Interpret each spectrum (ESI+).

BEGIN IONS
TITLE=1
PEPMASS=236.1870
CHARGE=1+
94.066 3
111.090 3
121.076 4 C7H9N2+
135.091 31 C8H11N2+
136.100 10
137.102 4
147.090 5
148.087 4
161.106 5 C10H13N2+ (C2H9N3 lost)
162.114 4
177.139 100 C11H17N2+ (CH5N3 lost)
178.140 12
216.114 7
END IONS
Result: Ion C12H22N5+, likely [M+H]+ of C12H21N5; structure open. Estimated probability 0.94. Eluted at 252 s.

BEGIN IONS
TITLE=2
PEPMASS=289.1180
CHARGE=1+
134.094 10
143.084 9
144.081 12 C10H10N+
155.074 11
156.081 14 C11H10N+
167.072 13 C12H9N+•
168.079 29 C9H12O3+•
169.085 14
170.096 100 C12H12N+
171.098 10
180.080 26 C13H10N+
182.095 14 C10H14O3+•
183.091 11 C12H11N2+
184.076 18 C12H10NO+
190.097 11
202.091 9
208.074 9 C14H10NO+ (CH7NO3 lost)
212.073 17
216.101 38 C13H14NO2+ (C2H3NO2 lost)
226.086 12 C14H12NO2+ (CH5NO2 lost)
227.090 9
272.094 10
END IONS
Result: Ion C15H17N2O4+, likely [M+H]+ of C15H16N2O4; structure open. Estimated probability 0.94. Eluted at 258 s.
Chance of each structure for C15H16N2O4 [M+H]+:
  O=C(O)CCC1NC(C(=O)O)Cc2c1[nH]c1ccccc21 0.49
  O=C(O)CCC1(C(=O)O)NCCc2c1[nH]c1ccccc21 0.09
  something else 0.42

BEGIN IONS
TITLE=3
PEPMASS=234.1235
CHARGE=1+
105.057 21 C7H7N+•
107.061 19 C6H7N2+
108.070 19
120.067 24
121.075 36 C7H9N2+
133.075 41 C8H9N2+
135.090 46
136.099 64 C8H12N2+•
137.104 23
144.081 17 C10H10N+ (C2H6N2O2 lost)
146.078 21
147.091 100 C9H11N2+ (C3H5NO2 lost)
148.063 17 C8H8N2O+•
161.074 28
163.087 24 C9H11N2O+ (C3H5NO lost)
175.088 20 C10H11N2O+ (C2H5NO lost)
175.123 50 C11H15N2+ (CHNO2 lost)
177.066 19 C9H9N2O2+ (C3H7N lost)
177.140 17
188.119 28 C11H14N3+ (CH2O2 lost)
207.111 22
217.098 19 C12H13N2O2+ (NH3 lost)
END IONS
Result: Ion C12H16N3O2+, likely [M+H]+ of C12H15N3O2; structure open. Estimated probability 0.73. Eluted at 267 s.

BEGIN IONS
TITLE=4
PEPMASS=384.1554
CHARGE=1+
146.072 7 C8H8N3+
153.047 6
160.084 7
188.081 7 C10H10N3O+
236.118 5 C15H14N3+
248.117 5 C16H14N3+
250.134 20 C16H16N3+
278.129 48 C17H16N3O+
279.131 9
292.146 9 C18H18N3O+ (C2H4O4 lost)
294.123 34 C17H16N3O2+ (C3H6O3 lost)
295.127 8
296.137 5 C17H18N3O2+ (C3H4O3 lost)
308.140 7 C18H18N3O2+ (C2H4O3 lost)
320.138 11 C19H18N3O2+ (CH2O2 + H2O lost)
324.135 100 C18H18N3O3+ (C2H4O2 lost)
325.138 17
338.150 6 C19H20N3O3+ (CH2O2 lost)
348.134 16 C20H18N3O3+ (2 H2O lost)
354.142 8 C19H20N3O4+ (CH2O lost)
366.143 19 C20H20N3O4+ (H2O lost)
384.156 10 C20H22N3O5+ precursor
END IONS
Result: Best ion formula, uncertain: C20H22N3O5+. Estimated probability 0.59. Eluted at 269 s.

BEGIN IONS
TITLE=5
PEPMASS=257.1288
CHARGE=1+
92.050 5 C6H6N+
93.057 65 C6H7N+•
94.061 8
95.060 4
96.046 3
97.051 3
108.068 5
109.076 16 C6H9N2+
120.068 42 C7H8N2+•
121.075 9 C7H9N2+
122.081 5
125.047 61 C6H7NO2+•
133.076 6 C8H9N2+
148.063 8 C8H8N2O+•
166.074 18 C8H10N2O2+•
170.092 3
182.083 5
185.118 3
194.096 4 C14H12N+ (CH5NO2 lost)
211.123 56 C14H15N2+ (CH2O2 lost)
212.128 10
257.129 100 C15H17N2O2+ precursor
END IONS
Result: The ion is C15H17N2O2+. Likely class: Carboxylic acids and derivatives. Estimated probability 0.99. Eluted at 271 s.

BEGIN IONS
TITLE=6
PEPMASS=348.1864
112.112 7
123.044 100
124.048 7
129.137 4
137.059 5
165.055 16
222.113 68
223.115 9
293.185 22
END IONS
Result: No confident match or formula. Eluted at 284 s.

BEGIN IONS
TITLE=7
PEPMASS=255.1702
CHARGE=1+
120.044 18 C7H6NO+
121.074 71
122.082 34 C4H12NO3+
134.082 22 C5H12NO3+
135.092 21 C8H11N2+
147.090 37
148.097 21 C6H14NO3+
149.105 17
163.124 33 C10H15N2+ (C3H8O3 lost)
164.132 29 C10H16N2+•
165.137 100 C10H17N2+ (C3H6O3 lost)
166.147 26
174.113 17 C8H16NO3+ (C5H7N lost)
176.099 18
177.102 19 C10H13N2O+ (C3H10O2 lost)
177.138 42 C11H17N2+ (C2H6O3 lost)
189.141 26
191.153 47 C12H19N2+ (CH2O2 + H2O lost)
193.133 25 C11H17N2O+ (C2H6O2 lost)
211.123 17
219.148 51 C13H19N2O+ (2 H2O lost)
255.170 58 C13H23N2O3+ precursor
END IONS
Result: Ion C13H23N2O3+, likely [M+H]+ of C13H22N2O3; structure open. Estimated probability 0.75. Eluted at 285 s.

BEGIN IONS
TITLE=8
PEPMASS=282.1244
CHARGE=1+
79.056 11
97.104 12
103.016 11
112.080 13
119.055 11
124.051 11 C5H6N3O+
133.066 15 C9H9O+
134.070 23
145.064 10
146.071 64 C8H8N3+
147.077 12
159.076 21
168.091 10
173.059 11
191.066 15
192.077 11 C9H10N3O2+ (C7H6 lost)
195.149 10
209.110 13
236.119 100 C15H14N3+ (CH2O2 lost)
237.121 15
238.139 11
282.122 33 C16H16N3O2+ precursor
END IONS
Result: Ion C16H16N3O2+, likely [M+H]+ of C16H15N3O2; structure open. Estimated probability 0.94. Eluted at 300 s.

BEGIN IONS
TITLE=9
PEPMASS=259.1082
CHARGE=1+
91.054 13 C7H7+
92.051 5
103.054 29 C8H7+
104.059 7
105.068 6
107.050 20 C7H7O+
110.061 4
128.060 9
131.048 11 C9H7O+
143.087 6
144.084 4
149.057 4
153.071 13 C12H9+
154.062 4
155.073 10 C11H9N+•
168.081 38 C12H10N+ (C2H5NO3 lost)
169.085 5
170.096 100 C12H12N+ (C2H3NO3 lost)
171.099 11
196.074 6 C13H10NO+ (CH5NO2 lost)
216.103 15 C13H14NO2+ (HNCO lost)
242.078 5
END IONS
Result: Ion C14H15N2O3+, likely [M+H]+ of C14H14N2O3; structure open. Estimated probability 0.97. Eluted at 311 s.
Chance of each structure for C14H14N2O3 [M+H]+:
  NC(=O)c1cccn1C(Cc1ccccc1)C(=O)O (in silico) 0.09
  NC(=O)c1ccn(C(Cc2ccccc2)C(=O)O)c1 (in silico) 0.08
  something else 0.83

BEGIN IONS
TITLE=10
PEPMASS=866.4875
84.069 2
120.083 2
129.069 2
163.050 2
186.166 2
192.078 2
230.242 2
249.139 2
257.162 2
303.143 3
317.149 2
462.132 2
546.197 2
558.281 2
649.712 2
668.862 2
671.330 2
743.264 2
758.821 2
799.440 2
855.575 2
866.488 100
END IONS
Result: No annotation. Eluted at 316 s.

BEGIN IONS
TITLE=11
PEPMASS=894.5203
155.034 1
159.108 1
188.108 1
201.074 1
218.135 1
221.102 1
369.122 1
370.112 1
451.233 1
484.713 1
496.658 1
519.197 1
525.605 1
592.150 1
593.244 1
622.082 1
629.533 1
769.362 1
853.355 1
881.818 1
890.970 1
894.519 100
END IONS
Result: Not annotated. Eluted at 352 s.

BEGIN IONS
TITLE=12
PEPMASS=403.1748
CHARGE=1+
84.054 9
91.053 23 C7H7+
93.072 20
103.053 9
105.070 77 C8H9+
106.076 11
117.962 7
119.050 100 C8H7O+
120.052 15
120.073 11
121.065 57 C8H9O+
123.957 11
125.959 8
129.054 8 C6H9O3+
137.068 12
147.062 8
192.925 9
201.012 8
274.929 10
295.158 8
329.965 8
339.978 7
END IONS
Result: The ion is C22H27O7+. Estimated probability 0.98. Eluted at 433 s.

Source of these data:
Organism or sample type: Solanum tuberosum
Acquired on: maXis Impact
Material: potato tuber
Strain: Atlantic
Flesh color: White
Treatment: Chips
Method: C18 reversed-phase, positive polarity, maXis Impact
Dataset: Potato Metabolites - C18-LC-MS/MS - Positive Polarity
